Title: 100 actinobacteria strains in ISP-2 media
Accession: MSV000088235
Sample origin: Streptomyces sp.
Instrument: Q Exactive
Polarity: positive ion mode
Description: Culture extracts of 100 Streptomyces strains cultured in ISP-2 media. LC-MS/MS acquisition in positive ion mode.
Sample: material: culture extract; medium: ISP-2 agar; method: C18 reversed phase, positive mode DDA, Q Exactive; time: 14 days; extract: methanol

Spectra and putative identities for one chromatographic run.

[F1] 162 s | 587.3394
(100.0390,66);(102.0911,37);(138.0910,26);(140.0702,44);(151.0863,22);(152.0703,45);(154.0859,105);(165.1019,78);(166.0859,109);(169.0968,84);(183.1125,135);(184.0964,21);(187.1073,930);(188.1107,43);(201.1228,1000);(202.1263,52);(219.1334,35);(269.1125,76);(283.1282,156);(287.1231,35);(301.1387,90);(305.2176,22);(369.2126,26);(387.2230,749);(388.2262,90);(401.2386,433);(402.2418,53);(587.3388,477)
[M+H]+, C26H46N6O9, O=C1CCC(=O)N(O)CCCCCNC(=O)CCC(=O)N(O)CCCCNC(=O)CCC(=O)N(O)CCCCCN1, desmethylenylnocardamine [level 2]. Compound class: Macrolactams.

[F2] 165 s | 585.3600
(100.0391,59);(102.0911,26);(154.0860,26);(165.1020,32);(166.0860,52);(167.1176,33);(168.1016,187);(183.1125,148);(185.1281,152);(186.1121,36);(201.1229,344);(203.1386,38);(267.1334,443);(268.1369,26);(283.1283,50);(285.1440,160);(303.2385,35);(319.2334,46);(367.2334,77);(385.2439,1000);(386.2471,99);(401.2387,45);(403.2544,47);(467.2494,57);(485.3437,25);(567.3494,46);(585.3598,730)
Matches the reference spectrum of dehydroxynocardamine. Formula C27H48N6O8, ion [M+H]+, structure C1CCNC(=O)CCC(=O)NCCCCCNC(=O)CCC(=O)N(O)CCCCCNC(=O)CCC(=O)N(O)CC1. Belongs to Macrolactams.

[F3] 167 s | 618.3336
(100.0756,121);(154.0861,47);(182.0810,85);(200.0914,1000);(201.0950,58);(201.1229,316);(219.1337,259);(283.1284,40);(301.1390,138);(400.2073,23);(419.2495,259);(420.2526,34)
Peaks explained: 419.2495 C18H35N4O7+, 301.1390 C13H21N2O6+, 219.1337 C9H19N2O4+, 200.0914 C9H14NO4+. Ion C27H48N5O11+, likely [M+H]+ of C27H47N5O11; structure open. Class: Fatty Acyls. (p = 0.97)

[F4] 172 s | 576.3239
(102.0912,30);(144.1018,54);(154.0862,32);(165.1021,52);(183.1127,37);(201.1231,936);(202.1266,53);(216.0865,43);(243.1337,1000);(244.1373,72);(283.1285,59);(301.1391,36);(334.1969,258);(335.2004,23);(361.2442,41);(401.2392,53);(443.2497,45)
[M+H]+, C25H45N5O10, ON(CCCCCNC(=O)CCC(=O)N(O)CCCCC(=O)O)C(=O)CCC(=O)NCCCCCN(O)C(C)=O, MFO-1 [level 2]. Compound class: Lipids and lipid-like molecules > Fatty Acyls.

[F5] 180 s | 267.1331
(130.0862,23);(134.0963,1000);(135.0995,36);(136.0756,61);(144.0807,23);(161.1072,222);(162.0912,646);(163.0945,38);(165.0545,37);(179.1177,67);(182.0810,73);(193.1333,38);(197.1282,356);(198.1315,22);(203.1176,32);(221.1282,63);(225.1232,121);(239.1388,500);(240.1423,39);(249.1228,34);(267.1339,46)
Composition C13H19N2O4+; not identified further. Class: Carboxylic acids and derivatives. Possibly formed in the source. (p = 0.98)

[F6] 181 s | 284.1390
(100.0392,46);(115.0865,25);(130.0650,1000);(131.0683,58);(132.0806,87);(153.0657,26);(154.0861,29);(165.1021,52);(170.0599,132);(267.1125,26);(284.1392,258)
Fragment formulas: 170.0599 C11H8NO+, 130.0650 C9H8N+. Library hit: cyclo(L-Trp-L-Pro); C16H17N3O2; [M+H]+; O=C1NC(Cc2c[nH]c3ccccc23)C(=O)N2CCCC12.

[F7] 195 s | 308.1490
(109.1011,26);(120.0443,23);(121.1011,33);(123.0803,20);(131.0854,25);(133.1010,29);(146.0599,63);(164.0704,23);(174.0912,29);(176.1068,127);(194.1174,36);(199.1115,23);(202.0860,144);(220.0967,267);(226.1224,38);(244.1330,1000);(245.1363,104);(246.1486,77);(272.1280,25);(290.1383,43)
Main product ions: 244.1330 C15H18NO2+, 220.0967 C12H14NO3+, 202.0860 C12H12NO2+, 176.1068 C11H14NO+. Ion C16H22NO5+, likely [M+H]+ of C16H21NO5; structure open. (p = 0.96)

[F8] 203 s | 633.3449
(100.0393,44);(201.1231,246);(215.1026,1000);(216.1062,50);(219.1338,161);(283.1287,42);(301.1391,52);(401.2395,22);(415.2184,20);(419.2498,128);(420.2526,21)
Assigned ions: 419.2498 C18H35N4O7+, 301.1391 C13H21N2O6+, 283.1287 C13H19N2O5+, 219.1338 C9H19N2O4+, 215.1026 C9H15N2O4+, 100.0393 C4H6NO2+. Ion C27H49N6O11+, likely [M+H]+ of C27H48N6O11; structure open. (p = 0.97).
Possible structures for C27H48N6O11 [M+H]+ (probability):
  O=C(O)CCC(=O)NCCCCCN(O)C(=O)CCC(=O)NCCCCCN(O)C(=O)CCC(=O)NCCCCC[N+](=O)[O-] (in silico) (0.14)
  CC(=O)N(O)CCCNC(=O)CCC(=O)N(O)CCCCCNC(=O)CCC(=O)N(O)CCCCCNC(=O)CCC(=O)O (in silico) (0.03)
  none of these (0.83)

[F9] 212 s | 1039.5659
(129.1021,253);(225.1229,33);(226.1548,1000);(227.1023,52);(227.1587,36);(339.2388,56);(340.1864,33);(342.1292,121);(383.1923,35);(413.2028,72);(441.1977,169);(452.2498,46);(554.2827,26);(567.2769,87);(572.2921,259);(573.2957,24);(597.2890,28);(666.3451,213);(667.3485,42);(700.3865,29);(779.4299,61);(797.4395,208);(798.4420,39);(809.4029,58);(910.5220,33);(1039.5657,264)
Unassigned.

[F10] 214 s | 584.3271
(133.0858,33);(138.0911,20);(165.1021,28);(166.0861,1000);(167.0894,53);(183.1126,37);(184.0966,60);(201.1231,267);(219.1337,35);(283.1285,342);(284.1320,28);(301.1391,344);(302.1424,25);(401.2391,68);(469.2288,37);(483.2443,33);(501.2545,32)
Composition C27H46N5O9+; not identified further. (p = 0.97)

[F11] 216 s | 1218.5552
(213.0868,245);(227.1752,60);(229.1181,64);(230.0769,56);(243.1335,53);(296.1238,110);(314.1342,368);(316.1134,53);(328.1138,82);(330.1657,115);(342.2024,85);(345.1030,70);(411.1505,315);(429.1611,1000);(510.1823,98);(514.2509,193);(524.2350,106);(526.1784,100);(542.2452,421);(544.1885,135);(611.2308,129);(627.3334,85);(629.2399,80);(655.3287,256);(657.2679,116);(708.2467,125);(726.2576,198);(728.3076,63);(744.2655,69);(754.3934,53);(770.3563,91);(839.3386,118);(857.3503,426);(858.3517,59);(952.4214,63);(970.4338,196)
Unknown.

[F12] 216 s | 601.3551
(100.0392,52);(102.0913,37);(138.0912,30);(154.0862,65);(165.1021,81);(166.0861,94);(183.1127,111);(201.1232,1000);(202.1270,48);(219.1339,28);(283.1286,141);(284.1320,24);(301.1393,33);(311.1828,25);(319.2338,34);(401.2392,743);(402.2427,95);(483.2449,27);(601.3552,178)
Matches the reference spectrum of deferrioxamine E. Formula C27H48N6O9, ion [M+H]+, structure O=C1CCC(=O)N(O)CCCCCNC(=O)CCC(=O)N(O)CCCCCNC(=O)CCC(=O)N(O)CCCCCN1.

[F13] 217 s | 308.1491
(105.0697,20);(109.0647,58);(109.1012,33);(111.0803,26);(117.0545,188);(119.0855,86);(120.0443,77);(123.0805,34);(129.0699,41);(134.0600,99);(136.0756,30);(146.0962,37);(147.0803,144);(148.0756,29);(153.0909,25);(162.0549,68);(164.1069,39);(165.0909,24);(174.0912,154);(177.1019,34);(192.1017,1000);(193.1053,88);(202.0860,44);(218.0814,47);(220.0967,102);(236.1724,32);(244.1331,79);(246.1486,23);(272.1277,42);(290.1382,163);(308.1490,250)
Ion C16H22NO5+, likely [M+H]+ of C16H21NO5; structure open. (p = 0.84)

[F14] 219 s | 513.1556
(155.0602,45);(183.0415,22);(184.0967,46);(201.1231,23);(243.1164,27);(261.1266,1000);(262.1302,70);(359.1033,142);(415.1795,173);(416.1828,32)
No annotation.

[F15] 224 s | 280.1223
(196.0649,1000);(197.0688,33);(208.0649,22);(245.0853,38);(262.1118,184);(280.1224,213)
Fragment formulas: 262.1118 C12H16N5S+, 196.0649 C7H10N5S+. Ion C12H18N5OS+, likely [M+H]+ of C12H17N5OS; structure open. (p = 0.97).
Possible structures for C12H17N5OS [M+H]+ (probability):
  CSc1nc(NCC=C(C)CO)c2c(ncn2C)n1 (0.19)
  CSc1nc(NCC=C(C)CO)c2ncn(C)c2n1 (in silico) (0.06)
  CSc1nc(N(C)CC=C(C)CO)c2[nH]cnc2n1 (in silico) (0.04)
  none of these (0.71)

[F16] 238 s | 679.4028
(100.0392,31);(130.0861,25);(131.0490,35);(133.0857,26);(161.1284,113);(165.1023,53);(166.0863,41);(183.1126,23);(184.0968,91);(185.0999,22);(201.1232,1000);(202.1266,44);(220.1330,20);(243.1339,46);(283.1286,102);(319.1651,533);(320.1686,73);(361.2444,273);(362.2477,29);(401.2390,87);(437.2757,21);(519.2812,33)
Fragment formulas: 361.2444 C16H33N4O5+, 319.1651 C17H23N2O4+, 283.1286 C13H19N2O5+, 161.1284 C7H17N2O2+. Ion C33H55N6O9+, likely [M+H]+ of C33H54N6O9; structure open. (p = 0.94).
Possible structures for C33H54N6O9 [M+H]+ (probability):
  CC(=O)N(O)CCCCCNC(=O)CCC(=O)N(O)CCCCCNC(=O)CCC(=O)N(O)CCCCCNC(=O)Cc1ccccc1 (0.23)
  CC(=O)NCCCCCN(O)C(=O)CCC(=O)NCCCCCN(O)C(=O)CCC(=O)NCCCCCN(O)C(=O)Cc1ccccc1 (in silico) (0.03)
  none of these (0.74)

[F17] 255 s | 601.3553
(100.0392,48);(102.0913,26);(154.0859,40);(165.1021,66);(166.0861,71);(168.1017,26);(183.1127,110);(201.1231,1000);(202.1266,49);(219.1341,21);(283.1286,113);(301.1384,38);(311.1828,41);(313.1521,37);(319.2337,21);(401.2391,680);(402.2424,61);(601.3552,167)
C27H48N6O9, seen as [M+H]+. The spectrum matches deferrioxamine E, O=C1CCC(=O)N(O)CCCCCNC(=O)CCC(=O)N(O)CCCCCNC(=O)CCC(=O)N(O)CCCCCN1 (MSI level 2). Belongs to Phenylpropanoids and polyketides / Macrolactams.

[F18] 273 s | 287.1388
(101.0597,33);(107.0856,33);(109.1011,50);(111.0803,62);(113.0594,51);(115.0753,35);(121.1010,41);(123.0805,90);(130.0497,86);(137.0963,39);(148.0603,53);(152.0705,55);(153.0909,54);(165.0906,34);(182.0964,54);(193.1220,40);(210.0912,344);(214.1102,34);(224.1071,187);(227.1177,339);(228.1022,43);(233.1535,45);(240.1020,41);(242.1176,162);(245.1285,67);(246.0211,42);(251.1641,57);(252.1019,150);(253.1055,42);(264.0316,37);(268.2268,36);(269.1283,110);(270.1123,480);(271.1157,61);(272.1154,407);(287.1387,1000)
Composition C16H19N2O3+; not identified further. (p = 1.00)
